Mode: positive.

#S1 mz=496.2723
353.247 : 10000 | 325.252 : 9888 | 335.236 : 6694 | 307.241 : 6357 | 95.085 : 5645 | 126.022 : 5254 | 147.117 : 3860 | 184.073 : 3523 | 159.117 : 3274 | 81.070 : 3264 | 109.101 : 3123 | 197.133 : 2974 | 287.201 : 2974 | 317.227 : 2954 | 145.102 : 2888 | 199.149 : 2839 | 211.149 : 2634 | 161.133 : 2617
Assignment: Level 4: C26H42NO6S+. Elutes at 3.7 min.
Peaks:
  353.247 C24H33O2+
  335.236 C24H31O+
  325.252 C23H33O+
  317.227 C24H29+
  307.241 C23H31+
  287.201 C19H27O2+
  211.149 C16H19+
  199.149 C15H19+
  197.133 C15H17+
  184.073 C9H12O4+•
  161.133 C12H17+
  159.117 C12H15+
  147.117 C11H15+
  145.102 C11H13+
  126.022 C2H8NO3S+
  109.101 C8H13+
  95.085 C7H11+
  81.070 C6H9+

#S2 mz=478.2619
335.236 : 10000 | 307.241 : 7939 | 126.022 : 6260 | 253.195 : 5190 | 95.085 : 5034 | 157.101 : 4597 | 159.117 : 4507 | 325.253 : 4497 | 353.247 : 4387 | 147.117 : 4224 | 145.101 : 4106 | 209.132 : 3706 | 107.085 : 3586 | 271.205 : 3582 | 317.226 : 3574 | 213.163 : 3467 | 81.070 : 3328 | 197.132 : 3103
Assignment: The ion is C26H40NO5S+. Likely class: Steroids and steroid derivatives. Elutes at 3.8 min.
Peaks:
  353.247 C24H33O2+
  335.236 C24H31O+
  325.253 C23H33O+
  317.226 C24H29+
  307.241 C23H31+
  271.205 C19H27O+
  253.195 C19H25+
  213.163 C16H21+
  209.132 C16H17+
  197.132 C15H17+
  159.117 C12H15+
  157.101 C12H13+
  147.117 C11H15+
  145.101 C11H13+
  126.022 C2H8NO3S+
  107.085 C8H11+
  95.085 C7H11+
  81.070 C6H9+

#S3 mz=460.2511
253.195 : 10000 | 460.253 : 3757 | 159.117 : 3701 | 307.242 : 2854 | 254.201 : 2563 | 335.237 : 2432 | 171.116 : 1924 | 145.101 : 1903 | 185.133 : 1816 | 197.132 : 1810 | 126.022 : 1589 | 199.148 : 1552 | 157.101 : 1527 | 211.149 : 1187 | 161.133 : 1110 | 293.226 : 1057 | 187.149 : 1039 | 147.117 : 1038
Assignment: Level 3: related to the [M+H-2H2O]+ ion of (((3a,7a,12a)-3,7,12-trihydroxy-24-oxocholan-22-en-24-yl)amino)ethanesulfonic acid, CC(C=CC(=O)NCCS(=O)(=O)O)C1CCC2C3C(O)CC4CC(O)CCC4(C)C3CC(O)C12C, with -H2O (-18.0106 Da). 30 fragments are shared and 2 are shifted. That gives C26H38NO4S+. The formula is firmer than the structure. Elutes at 3.8 min.
Peaks:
  460.253 precursor
  335.237 C24H31O+
  307.242 C23H31+
  293.226 C22H29+
  253.195 C19H25+
  211.149 C16H19+
  199.148 C15H19+
  197.132 C15H17+
  187.149 C14H19+
  185.133 C14H17+
  171.116 C13H15+
  161.133 C12H17+
  159.117 C12H15+
  157.101 C12H13+
  147.117 C11H15+
  145.101 C11H13+
  126.022 C2H8NO3S+

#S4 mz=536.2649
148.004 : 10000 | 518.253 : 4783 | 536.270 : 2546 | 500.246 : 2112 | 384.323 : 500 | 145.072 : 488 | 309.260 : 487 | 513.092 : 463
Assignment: Ion C26H43NNaO7S+, likely [M+Na]+ of C26H43NO7S; structure open. Likely class: Steroids and steroid derivatives. Elutes at 3.8 min.
Structure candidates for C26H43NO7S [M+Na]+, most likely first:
  7-oxo-taurodeoxycholate, CC(CCC(=O)NCCS(=O)(=O)O)C1CCC2C3C(=O)CC4CC(O)CCC4(C)C3CC(O)C12C, p=0.11
  other, p=0.89
Peaks:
  536.270 precursor
  518.253 C26H41NNaO6S+ loss of H2O
  384.323 C24H43NNaO+
  309.260 C20H37S+

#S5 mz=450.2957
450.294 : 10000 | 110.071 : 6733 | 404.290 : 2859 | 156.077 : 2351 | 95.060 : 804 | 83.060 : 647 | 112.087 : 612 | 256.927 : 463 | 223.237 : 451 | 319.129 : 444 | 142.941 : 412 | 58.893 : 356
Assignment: Ion C24H40N3O5+, likely [M+H]+ of C24H39N3O5; structure open. Likely class: Carboxylic acids and derivatives. Elutes at 4.0 min.
Peaks:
  450.294 precursor
  404.290 C23H38N3O3+ loss of CH2O2
  156.077 C6H10N3O2+
  112.087 C5H10N3+
  110.071 C5H8N3+
  95.060 C5H7N2+
  83.060 C4H7N2+

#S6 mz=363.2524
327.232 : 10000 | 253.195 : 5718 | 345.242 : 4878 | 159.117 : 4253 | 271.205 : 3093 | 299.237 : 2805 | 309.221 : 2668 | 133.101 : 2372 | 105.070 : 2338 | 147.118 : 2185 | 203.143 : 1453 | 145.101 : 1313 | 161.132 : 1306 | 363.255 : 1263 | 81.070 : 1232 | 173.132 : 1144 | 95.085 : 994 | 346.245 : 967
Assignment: Ion C22H35O4+, likely [M+H]+ of C22H34O4; structure open. Likely class: Steroids and steroid derivatives. Elutes at 4.2 min.
Structure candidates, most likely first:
  Dinorhyocholic acid, CC(C(=O)O)C1CCC2C3C(O)C(O)C4CC(O)CCC4(C)C3CCC12C as [M+H-H2O]+, p=0.12
  CC1C(=O)OC2CC3C4CCC5CC(O)C(O)CC5(C)C4CCC3(C)C21 as [M+H]+, p=0.09
  CC(C(=O)O)C1CCC2C3CCC4CC(O)CCC4(C)C3C(=O)CC12C as [M+H]+, p=0.08
  Dinoravicholic acid, CC(C(=O)O)C1C(O)CC2C3C(O)CC4CC(O)CCC4(C)C3CCC21C as [M+H-H2O]+, p=0.07
  other, p=0.64
Peaks:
  363.255 precursor
  345.242 C22H33O3+ loss of H2O
  327.232 C22H31O2+ loss of 2 H2O
  309.221 C22H29O+ loss of 3 H2O
  299.237 C21H31O+ loss of CH2O2 + H2O
  271.205 C19H27O+ loss of C3H8O3
  253.195 C19H25+
  203.143 C14H19O+
  173.132 C13H17+
  161.132 C12H17+
  159.117 C12H15+
  147.118 C11H15+
  145.101 C11H13+
  133.101 C10H13+
  105.070 C8H9+
  95.085 C7H11+
  81.070 C6H9+

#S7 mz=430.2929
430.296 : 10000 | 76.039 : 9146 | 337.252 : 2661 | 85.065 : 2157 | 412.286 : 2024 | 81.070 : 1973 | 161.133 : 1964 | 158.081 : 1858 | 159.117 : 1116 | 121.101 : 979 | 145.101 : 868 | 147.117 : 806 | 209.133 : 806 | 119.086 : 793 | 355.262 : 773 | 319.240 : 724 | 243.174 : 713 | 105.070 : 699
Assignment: The ion is C26H40NO4+. Likely class: Steroids and steroid derivatives. Elutes at 4.2 min.
Peaks:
  430.296 precursor
  412.286 C26H38NO3+ loss of H2O
  355.262 C24H35O2+ loss of C2H5NO2
  337.252 C24H33O+ loss of C2H7NO3
  243.174 C17H23O+
  209.133 C16H17+
  161.133 C12H17+
  159.117 C12H15+
  158.081 C7H12NO3+
  147.117 C11H15+
  145.101 C11H13+
  121.101 C9H13+
  119.086 C9H11+
  105.070 C8H9+
  85.065 C5H9O+
  81.070 C6H9+
  76.039 C2H6NO2+

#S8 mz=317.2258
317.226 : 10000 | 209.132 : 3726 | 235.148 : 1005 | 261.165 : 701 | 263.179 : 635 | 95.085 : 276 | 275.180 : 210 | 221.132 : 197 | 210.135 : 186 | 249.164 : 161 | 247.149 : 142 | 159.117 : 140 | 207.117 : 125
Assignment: Ion formula probably C24H29+. Elutes at 4.6 min.
Peaks:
  317.226 precursor
  275.180 C21H23+ loss of C3H6
  263.179 C20H23+ loss of C4H6
  261.165 C20H21+ loss of C4H8
  249.164 C19H21+ loss of C5H8
  235.148 C18H19+ loss of C6H10
  221.132 C17H17+ loss of C7H12
  209.132 C16H17+
  95.085 C7H11+

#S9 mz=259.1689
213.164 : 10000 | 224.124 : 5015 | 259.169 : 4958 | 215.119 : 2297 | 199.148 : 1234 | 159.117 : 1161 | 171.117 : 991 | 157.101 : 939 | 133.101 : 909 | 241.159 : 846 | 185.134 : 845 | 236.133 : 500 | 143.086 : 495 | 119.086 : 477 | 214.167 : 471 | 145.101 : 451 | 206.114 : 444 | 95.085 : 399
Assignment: The ion is C17H23O2+. Elutes at 5.4 min.
Structure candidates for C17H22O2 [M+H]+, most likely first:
  C=C1CCC2C(OC(=O)C23CC3C)C2C(=C)CCC12, p=0.10
  other, p=0.90
Peaks:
  259.169 precursor
  241.159 C17H21O+ loss of H2O
  213.164 C16H21+ loss of CH2O2
  199.148 C15H19+ loss of C2H4O2
  171.117 C13H15+ loss of C4H8O2
  159.117 C12H15+
  157.101 C12H13+
  145.101 C11H13+
  143.086 C11H11+
  133.101 C10H13+
  119.086 C9H11+

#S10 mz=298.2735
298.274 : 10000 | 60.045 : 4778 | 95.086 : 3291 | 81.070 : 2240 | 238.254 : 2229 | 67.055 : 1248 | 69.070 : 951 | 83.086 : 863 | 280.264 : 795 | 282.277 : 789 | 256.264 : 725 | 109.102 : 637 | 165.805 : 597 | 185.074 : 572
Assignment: The ion is C18H36NO2+. Elutes at 6.3 min.
Peaks:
  298.274 precursor
  280.264 C18H34NO+ loss of H2O
  256.264 C16H34NO+ loss of C2H2O
  238.254 C16H32N+ loss of C2H4O2
  109.102 C8H13+
  95.086 C7H11+
  83.086 C6H11+
  81.070 C6H9+
  69.070 C5H9+
  67.055 C5H7+
  60.045 C2H6NO+

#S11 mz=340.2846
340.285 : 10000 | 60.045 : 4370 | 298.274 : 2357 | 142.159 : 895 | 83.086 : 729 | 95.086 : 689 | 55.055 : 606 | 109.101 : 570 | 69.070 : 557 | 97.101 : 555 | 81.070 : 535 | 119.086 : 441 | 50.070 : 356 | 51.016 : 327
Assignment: The ion is C20H38NO3+. Elutes at 7.2 min.
Peaks:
  340.285 precursor
  298.274 C18H36NO2+ loss of C2H2O
  142.159 C9H20N+
  119.086 C9H11+
  109.101 C8H13+
  97.101 C7H13+
  95.086 C7H11+
  83.086 C6H11+
  81.070 C6H9+
  69.070 C5H9+
  60.045 C2H6NO+
  55.055 C4H7+

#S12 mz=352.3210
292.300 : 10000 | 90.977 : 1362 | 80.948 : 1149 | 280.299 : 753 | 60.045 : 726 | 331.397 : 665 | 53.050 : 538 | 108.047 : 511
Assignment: The ion is C22H42NO2+. Elutes at 7.6 min.
Peaks:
  292.300 C20H38N+ loss of C2H4O2
  280.299 C19H38N+ loss of C3H4O2
  60.045 C2H6NO+

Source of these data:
Sample origin: Rattus
Instrument: Q Exactive
Preparation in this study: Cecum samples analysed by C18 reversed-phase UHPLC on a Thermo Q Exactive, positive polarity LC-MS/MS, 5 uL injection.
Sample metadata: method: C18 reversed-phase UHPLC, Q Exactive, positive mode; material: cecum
Project: SEED - Rat Cecum
